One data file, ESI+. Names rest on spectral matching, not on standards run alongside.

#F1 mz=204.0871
130.0862 100 C6H12NO2+ (C2H2O3 lost)
88.0392 33 C3H6NO2+
181.0108 30
204.0861 25 C8H14NO5+ (precursor)
126.0549 23 C6H8NO2+ (C2H6O3 lost)
114.0550 15 C5H8NO2+ (C3H6O3 lost)
138.0547 15 C7H8NO2+ (CH6O3 lost)
139.9819 14
123.0804 8
96.0444 8 C5H6NO+
What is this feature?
The ion is C8H14NO5+. (p = 0.99). Retention 332 s.

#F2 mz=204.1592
130.0862 100 C6H12NO2+ (C4H10O lost)
88.0393 30 C3H6NO2+
204.1592 23 C10H22NO3+ (precursor)
186.1488 5 C10H20NO2+ (H2O lost)
181.0105 3
138.0546 3
139.9821 2
126.0548 2
144.0653 2
84.0446 2
Best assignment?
The ion is C10H22NO3+. (p = 0.99). Retention 334 s.

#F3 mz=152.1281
117.0909 100 C6H13O2+ (H2O + NH3 lost)
88.0043 36
135.1014 32 C6H15O3+ (NH3 lost)
118.0463 30
97.0096 19
124.0757 10
115.9639 9
129.0204 5
96.9951 4
133.9748 3
Annotation?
Ion C6H18NO3+, likely [M+NH4]+ of C6H14O3; structure open. Class: Organooxygen compounds. (p = 0.99). Retention 339 s.
Chance of each structure for C6H14O3 [M+NH4]+: 2-(2-Ethoxyethoxy)ethanol, CCOCCOCCO: 0.10; 1,1'-oxydi-2-propanol, CC(O)COCC(C)O: 0.10; 3-(3-hydroxypropoxy)propan-1-ol, OCCCOCCCO: 0.04; Diglyme, COCCOCCOC: 0.04; other: 0.72

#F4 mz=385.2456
215.1391 100 C10H19N2O3+
155.0816 19 C7H11N2O2+
272.1605 16 C12H22N3O4+
127.0864 12 C6H11N2O+
86.0966 11 C5H12N+
169.1344 4
166.8592 3
Best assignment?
Ion C18H33N4O5+, likely [M+H]+ of C18H32N4O5; structure open. Class: Polypeptides. (p = 1.00). Retention 351 s.
Chance of each structure for C18H32N4O5 [M+H]+: CCC(C)C(N)C(=O)NCC(=O)N1CCCC1C(=O)NC(C(=O)O)C(C)C (in silico): 0.11; CC(C)CC(N)C(=O)NCC(=O)N1CCCC1C(=O)NC(C(=O)O)C(C)C (in silico): 0.11; other: 0.78

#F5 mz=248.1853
167.1066 100 C10H15O2+ (C2H11NO2 lost)
85.0648 58 C5H9O+
185.1170 29 C10H17O3+ (C2H9NO lost)
107.0857 27 C8H11+
237.9075 12
121.1009 12 C9H13+
149.0959 11 C10H13O+ (C2H13NO3 lost)
109.0651 10 C7H9O+
88.0756 10
120.0322 6
Annotation?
The ion is C12H26NO4+. (p = 0.99). Retention 362 s.

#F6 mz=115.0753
115.0753 100 C6H11O2+ (precursor)
97.0648 74 C6H9O+ (H2O lost)
88.9684 15
87.0076 10
87.0440 10 C4H7O2+ (C2H4 lost)
80.0343 3
100.0238 3
Best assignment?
Ion C6H11O2+, likely [M+H]+ of C6H10O2; structure open. (p = 0.97). Retention 364 s.
Chance of each structure for C6H10O2 [M+H]+: Caprolactone, O=C1CCCCCO1: 0.17; 3-hexenoic acid, CCC=CCC(=O)O: 0.07; Cyclopentanecarboxylic acid, O=C(O)C1CCCC1: 0.04; 5-Hexanolide, CC1CCCC(=O)O1: 0.04; other: 0.68

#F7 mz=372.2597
133.0859 100 C6H13O3+
89.0597 95 C4H9O2+
327.2008 80 C14H31O8+ (C2H7N lost)
177.1122 27 C8H17O4+
372.2597 6 C16H38NO8+ (precursor)
283.1739 5 C12H27O7+ (C4H11NO lost)
87.0436 3
88.9901 2
What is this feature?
Ion C16H38NO8+, likely [M+NH4]+ of C16H34O8; structure open. Class: Organooxygen compounds. (p = 0.95). Retention 368 s.
Chance of each structure for C16H34O8 [M+NH4]+: CCOCCOCCOCCOCCOCCOCCOCCO: 0.20; other: 0.80

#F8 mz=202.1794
202.1800 100 C11H24NO2+ (precursor)
142.1590 71 C9H20N+ (C2H4O2 lost)
100.1120 24 C6H14N+
86.0964 4 C5H12N+
What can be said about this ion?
Ion C11H24NO2+, likely [M+H]+ of C11H23NO2; structure open. Class: Carboxylic acids and derivatives. (p = 0.98). Retention 378 s.

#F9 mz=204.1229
159.1016 100 C8H15O3+ (CH3NO lost)
95.0855 88 C7H11+
158.1175 44 C8H16NO2+ (CH2O2 lost)
141.0909 39 C8H13O2+ (CH5NO2 lost)
123.0803 8 C8H11O+ (CH7NO3 lost)
144.1019 4
81.0701 3
204.1224 3 C9H18NO4+ (precursor)
97.0649 2
Annotation?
The ion is C9H18NO4+. (p = 0.99). Retention 387 s.

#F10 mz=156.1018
97.0648 100 C6H9O+ (C2H5NO lost)
139.0752 20 C8H11O2+ (NH3 lost)
156.1020 20 C8H14NO2+ (precursor)
111.0804 17 C7H11O+ (CH3NO lost)
83.0856 13 C6H11+ (C2H3NO2 lost)
128.1070 5 C7H14NO+ (CO lost)
110.0965 4 C7H12N+ (CH2O2 lost)
138.0910 4
93.0699 4
115.0948 3
What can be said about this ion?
The ion is C8H14NO2+. (p = 1.00). Retention 389 s.

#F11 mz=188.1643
188.1644 100 C10H22NO2+ (precursor)
142.1590 31 C9H20N+ (CH2O2 lost)
86.0964 15 C5H12N+
100.1120 15 C6H14N+ (C4H8O2 lost)
132.1018 13 C6H14NO2+ (C4H8 lost)
76.0396 2 C2H6NO2+
182.9526 1
Which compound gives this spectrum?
Ion C10H22NO2+, likely [M+H]+ of C10H21NO2; structure open. Class: Carboxylic acids and derivatives. (p = 0.99). Retention 391 s.
Chance of each structure for C10H21NO2 [M+H]+: 2-(dibutylamino)acetic acid, CCCCN(CCCC)CC(=O)O: 0.36; other: 0.64

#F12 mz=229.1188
183.1128 100 C9H15N2O2+ (CH2O2 lost)
84.0444 65 C4H6NO+
118.0862 54 C5H12NO2+
155.1177 9 C8H15N2O+ (C2H2O3 lost)
138.0915 8 C8H12NO+ (C2H5NO3 lost)
229.1180 7 C10H17N2O4+ (precursor)
90.9478 5
211.1091 3
163.9399 2
182.9536 2
What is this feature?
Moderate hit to Pyroglutamylvaline, CC(C)C(NC(=O)C1CCC(=O)N1)C(=O)O; C10H16N2O4 as [M+H]+. The formula is firmer than the structure. Class: Organic acids and derivatives / Carboxylic acids and derivatives. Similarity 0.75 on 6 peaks. Retention 393 s.
